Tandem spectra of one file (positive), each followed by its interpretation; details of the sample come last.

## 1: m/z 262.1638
85.027   259 <C4H5O2+>; 86.097   103 <C5H12N+>; 98.974   57; 101.061   35; 122.022   24 <C6H4NO2+>; 144.102   80 <C7H14NO2+>; 145.052   114; 146.048   32; 148.059   30 <C5H10NO4+>; 158.998   22; 161.016   24; 180.124   34; 195.017   22; 203.017   29; 203.053   41; 207.959   25; 218.930   32; 262.163   999 <C12H24NO5+ (precursor)>
ID: acylcarnitine; CAR 5:0;O; C12H23NO5; [M+H]+. tR 0.8 min.

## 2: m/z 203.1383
86.096   999 <C5H12N+>; 98.974   219; 116.976   95; 124.027   79; 131.964   90; 136.954   98; 144.104   74; 145.048   79; 155.974   103; 156.977   98; 158.075   87; 158.994   71; 159.967   77; 162.955   77; 174.992   85; 176.983   180; 179.041   82; 203.138   970 <C9H19N2O3+ (precursor)>
ID: Composition C9H19N2O3+; not identified further. Class: Carboxylic acids and derivatives. tR 0.9 min.

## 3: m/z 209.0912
94.064   525 <C6H8N+ (*c1ccccc1N)>; 118.064   156 <C8H8N+ loss of C2H5NO3>; 120.043   226 <C7H6NO+ (*C(=O)c1ccccc1N)>; 132.044   63; 136.075   458 <C8H10NO+ (*CC(=O)c1ccccc1N)>; 146.059   442 <C9H8NO+ loss of CH5NO2>; 147.064   51; 150.054   195 <C8H8NO2+ loss of C2H5NO>; 163.085   155 <C9H11N2O+ loss of CH2O2>; 164.065   41; 174.054   193 <C10H8NO2+ loss of H2O + NH3>; 192.019   41; 192.064   999 <C10H10NO3+ loss of NH3>; 193.069   117; 209.091   943 <C10H13N2O3+ (precursor)>
ID: [M+H]+, C10H12N2O3, Nc1ccccc1C(=O)CC(N)C(=O)O, Kynurenine [level 2]. (Organic oxygen compounds > Organooxygen compounds). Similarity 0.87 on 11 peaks. tR 1.1 min.

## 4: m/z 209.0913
94.064   401 <C6H8N+ (*c1ccccc1N)>; 95.068   34; 99.007   36 <C4H3O3+>; 118.064   130 <C8H8N+ loss of C2H5NO3>; 120.043   232 <C7H6NO+ (*C(=O)c1ccccc1N)>; 132.040   33; 136.074   247 <C8H10NO+ (*CC(=O)c1ccccc1N)>; 137.077   49; 146.058   278 <C9H8NO+ loss of CH5NO2>; 147.063   74; 150.053   111 <C8H8NO2+ loss of C2H5NO>; 163.087   95 <C9H11N2O+ loss of CH2O2>; 174.054   203 <C10H8NO2+ loss of H2O + NH3>; 191.082   35; 192.064   999 <C10H10NO3+ loss of NH3>; 193.066   81; 209.091   697 <C10H13N2O3+ (precursor)>
ID: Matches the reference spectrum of Kynurenine. Formula C10H12N2O3, ion [M+H]+, structure Nc1ccccc1C(=O)CC(N)C(=O)O. Class: Organic oxygen compounds > Organooxygen compounds. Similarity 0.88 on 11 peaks. tR 1.1 min.

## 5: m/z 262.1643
85.028   299 <C4H5O2+>; 142.952   11; 144.100   25 <C7H14NO2+>; 145.048   76 <C6H9O4+>; 159.061   15; 165.115   9; 177.005   12; 178.054   13; 185.077   14; 186.081   13; 201.012   12; 203.088   24; 204.029   12; 204.122   19 <C9H18NO4+ loss of C3H6O>; 220.996   10; 222.036   13; 256.042   11; 262.164   999 <C12H24NO5+ (precursor)>
ID: Fragments are those of a acylcarnitine. Mass fits CAR 5:0;O, C12H23NO5, as [M+H]+. tR 1.1 min.

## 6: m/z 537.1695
136.062   303 <C5H6N5+>; 137.045   999; 268.103   530; 269.089   310; 270.096   46
ID: Composition C20H25N8O10+; not identified further. Class: Purine nucleosides. tR 1.1 min.
Ranked candidates for C10H12N4O5 [2M+H]+: 0.30 Inosine, O=c1nc[nH]c2c1ncn2C1OC(CO)C(O)C1O; 0.70 something else

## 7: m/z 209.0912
94.064   294 <C6H8N+ (*c1ccccc1N)>; 118.064   121; 120.042   123 <C7H6NO+ (*C(=O)c1ccccc1N)>; 136.074   229 <C8H10NO+ (*CC(=O)c1ccccc1N)>; 137.078   34; 146.060   318 <C9H8NO+ loss of CH5NO2>; 150.054   65 <C8H8NO2+ loss of C2H5NO>; 163.085   95 <C9H11N2O+ loss of CH2O2>; 174.054   136 <C10H8NO2+ loss of H2O + NH3>; 192.065   999 <C10H10NO3+ loss of NH3>; 193.069   80; 209.091   762 <C10H13N2O3+ (precursor)>
ID: Kynurenine, C10H12N2O3, [M+H]+, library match (level 2). SMILES Nc1ccccc1C(=O)CC(N)C(=O)O. (Organic oxygen compounds / Organooxygen compounds). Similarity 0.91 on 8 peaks. tR 1.1 min.

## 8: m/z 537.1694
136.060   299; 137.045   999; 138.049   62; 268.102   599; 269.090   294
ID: Composition C20H25N8O10+; not identified further. Class: Purine nucleosides. tR 1.1 min.
Ranked candidates for C10H12N4O5 [2M+H]+: 0.30 Inosine, O=c1nc[nH]c2c1ncn2C1OC(CO)C(O)C1O; 0.70 something else

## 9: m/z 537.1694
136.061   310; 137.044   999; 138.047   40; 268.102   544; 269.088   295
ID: Composition C20H25N8O10+; not identified further. Class: Purine nucleosides. tR 1.1 min.
Ranked candidates for C10H12N4O5 [2M+H]+: 0.30 Inosine, O=c1nc[nH]c2c1ncn2C1OC(CO)C(O)C1O; 0.70 something else

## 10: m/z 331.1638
91.051   35; 120.080   442 <C8H10N+>; 121.086   67; 136.054   57; 137.011   38; 137.045   329; 138.036   36; 166.086   999 <C9H12NO2+>; 167.090   74; 169.036   35; 174.991   65; 188.070   42 <C11H10NO2+>; 193.000   42; 211.012   48; 221.929   41; 232.985   45; 256.870   35; 269.102   88
ID: Composition C18H23N2O4+; not identified further. Class: Carboxylic acids and derivatives. tR 1.1 min.

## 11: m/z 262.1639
85.027   261 <C4H5O2+>; 98.970   11; 144.102   16 <C7H14NO2+>; 145.049   88 <C6H9O4+>; 146.054   13; 162.110   8; 178.052   10; 185.078   15 <C9H13O4+ loss of C3H11NO>; 186.081   9; 204.122   20 <C9H18NO4+ loss of C3H6O>; 222.038   8; 262.164   999 <C12H24NO5+ (precursor)>
ID: [M+H]+ of CAR 5:0;O, C12H23NO5 (rule-based lipid annotation). Only the carbons, unsaturation and extra oxygens of the chain are known. tR 1.2 min.

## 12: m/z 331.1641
120.081   455 <C8H10N+>; 137.045   217; 149.061   43; 166.085   999 <C9H12NO2+>; 167.089   91; 269.084   35
ID: Composition C18H23N2O4+; not identified further. Class: Carboxylic acids and derivatives. tR 1.2 min.

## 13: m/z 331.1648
120.079   558 <C8H10N+>; 136.058   48 <C4H10NO4+>; 137.049   49; 166.085   999 <C9H12NO2+>; 167.089   119
ID: Composition C18H23N2O4+; not identified further. Class: Carboxylic acids and derivatives. tR 1.2 min.

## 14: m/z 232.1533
85.027   285 <C4H5O2+>; 102.969   19; 114.946   18; 116.033   18 <C4H6NO3+>; 116.979   19; 132.958   27; 144.101   33 <C7H14NO2+ loss of C4H8O2>; 154.936   23; 158.985   22; 168.987   20; 173.033   18; 173.081   75 <C8H13O4+ loss of C3H9N>; 186.991   19; 189.927   22; 192.975   20; 208.132   34; 210.942   21; 232.154   999 <C11H22NO4+ (precursor)>
ID: Fragments are those of a acylcarnitine. Mass fits CAR 4:0, C11H21NO4, as [M+H]+. Branching and the place of the chain on the backbone are not determined. tR 1.3 min.

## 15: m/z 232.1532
85.027   161 <C4H5O2+>; 86.029   12; 86.097   13 <C5H12N+>; 117.055   7 <C5H9O3+>; 129.107   9; 132.954   9; 138.988   8; 144.098   12; 150.970   9; 158.963   6; 168.044   10; 173.079   125 <C8H13O4+ loss of C3H9N>; 188.999   12; 190.961   19; 195.039   7; 204.002   8; 213.113   9; 232.153   999 <C11H22NO4+ (precursor)>
ID: Composition C11H22NO4+; not identified further. tR 1.9 min.

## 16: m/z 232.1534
85.028   162 <C4H5O2+>; 104.069   8 <C4H10NO2+>; 112.080   8; 131.930   8; 132.958   14; 144.105   11; 144.957   12; 145.954   8; 171.967   8; 172.980   13; 173.080   128 <C8H13O4+ loss of C3H9N>; 175.018   8; 190.934   10; 190.957   10; 190.990   11; 191.970   13; 192.976   12; 232.153   999 <C11H22NO4+ (precursor)>
ID: Composition C11H22NO4+; not identified further. tR 1.9 min.

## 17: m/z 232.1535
85.027   177 <C4H5O2+>; 86.032   9; 86.098   7; 127.019   7; 132.956   11; 139.119   8; 158.013   10; 172.052   9; 173.079   87 <C8H13O4+ loss of C3H9N>; 186.075   6; 187.045   7; 189.005   7; 190.958   10; 191.000   14; 192.974   13; 204.131   11; 208.980   10; 232.153   999 <C11H22NO4+ (precursor)>
ID: Composition C11H22NO4+; not identified further. tR 1.9 min.

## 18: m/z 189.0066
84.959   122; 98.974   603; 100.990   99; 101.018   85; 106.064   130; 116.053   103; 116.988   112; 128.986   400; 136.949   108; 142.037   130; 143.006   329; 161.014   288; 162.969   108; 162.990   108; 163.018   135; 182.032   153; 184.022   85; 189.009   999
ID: No annotation. tR 1.9 min.

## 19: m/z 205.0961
98.974   58; 118.064   66 <C8H8N+ loss of C3H5NO2>; 132.079   63 <C9H10N+ loss of C2H3NO2>; 142.064   36; 144.080   39 <C10H10N+ loss of CH3NO2>; 146.059   258 <C9H8NO+ loss of C2H5NO>; 158.971   40; 158.997   36; 159.092   37 <C10H11N2+ loss of CH2O2>; 170.060   48 <C11H8NO+ loss of H2O + NH3>; 176.984   35; 188.070   999 <C11H10NO2+ loss of NH3>; 189.072   49; 205.097   298 <C11H13N2O2+ (precursor)>
ID: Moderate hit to Tryptophan, NC(Cc1c[nH]c2ccccc12)C(=O)O; C11H12N2O2 as [M+H]+. The formula is firmer than the structure. The spectrum does not separate it from O=C(O)CNCc1c[nH]c2ccccc12. Belongs to Organoheterocyclic compounds > Indoles and derivatives. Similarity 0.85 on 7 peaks. tR 2.1 min.

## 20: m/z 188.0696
98.974   154; 115.051   72; 116.985   47; 118.065   135 <C8H8N+ loss of C3H2O2>; 119.065   46; 119.977   36; 128.983   76; 132.052   41; 132.080   32 <C9H10N+ loss of C2O2>; 132.994   34; 143.002   66; 144.077   192; 146.060   527 <C9H8NO+ loss of C2H2O>; 147.064   56; 161.011   38; 161.029   38; 170.056   47; 188.068   999 <C11H10NO2+ (precursor)>
ID: Composition C11H10NO2+; not identified further. tR 2.1 min.

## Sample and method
Species: Mus musculus
Mass spectrometer: Bruker impact HD (Q-TOF)
Study design: Maternal and fetal metabolites of pregnant mice at embryonic day 16.5 were profiled by LC-MS.
Time: embryonic day 16.5
Project: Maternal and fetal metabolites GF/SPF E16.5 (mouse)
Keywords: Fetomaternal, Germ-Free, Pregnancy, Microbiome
